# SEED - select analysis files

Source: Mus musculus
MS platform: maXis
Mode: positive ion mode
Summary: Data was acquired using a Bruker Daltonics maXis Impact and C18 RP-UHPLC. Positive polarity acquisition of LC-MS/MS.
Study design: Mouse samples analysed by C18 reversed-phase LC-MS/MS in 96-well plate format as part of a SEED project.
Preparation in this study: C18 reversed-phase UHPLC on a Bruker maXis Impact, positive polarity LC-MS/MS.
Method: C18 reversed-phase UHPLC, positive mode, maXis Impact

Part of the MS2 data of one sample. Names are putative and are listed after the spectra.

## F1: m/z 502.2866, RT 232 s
84.0442 26 C4H6NO+
86.0964 87 C5H12N+
102.0551 38 C4H8NO2+
120.0801 74
136.0754 54 C8H10NO+
146.1167 39 C7H16NO2+
159.0915 30 C10H11N2+
181.0610 27 C8H9N2O3+
199.0715 43 C8H11N2O4+
200.1399 26 C9H18N3O2+
201.1244 30
216.0972 41 C8H14N3O4+
226.0822 83 C9H12N3O4+
227.0685 21 C12H9N3O2+•
229.1540 63 C11H21N2O3+
244.0936 100 C9H14N3O5+
249.1230 20 C13H17N2O3+
294.1452 34 C14H20N3O4+
## F2: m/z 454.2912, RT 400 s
95.0863 10 C7H11+
111.0792 10
115.0360 9
119.0852 12 C9H11+
123.0795 12 C8H11O+
133.0999 9
155.0117 8
161.1341 12
173.1316 10 C13H17+
187.1468 10
191.1412 10
201.1619 12
282.2781 46 C18H36NO+
283.2799 18
313.2727 100 C19H37O3+
314.2791 27
451.3022 51
452.3038 25
## F3: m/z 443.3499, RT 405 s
107.0843 19
109.1003 23 C8H13+
121.0996 44
133.1007 47 C10H13+
135.1170 26 C10H15+
147.1164 39 C11H15+
149.1321 61 C11H17+
159.1169 24 C12H15+
161.1319 29 C12H17+
173.1308 22
175.1476 37 C13H19+
177.1625 74
189.1626 52
203.1794 54 C15H23+
231.1740 22 C16H23O+
249.1842 100 C16H25O2+
250.1886 33
425.3403 55 C29H45O2+ (H2O lost)

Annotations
F1 (502.2866): Ion C22H40N5O8+, likely [M+H]+ of C22H39N5O8; structure open. Class: Polypeptides.
F2 (454.2912): Fragments are those of a lysophosphatidylethanolamine. Mass fits LPE 16:0, C21H44NO7P, as [M+H]+. Branching and the place of the chain on the backbone are not determined.
F3 (443.3499): Ion formula C29H47O3+; adduct and structure open.
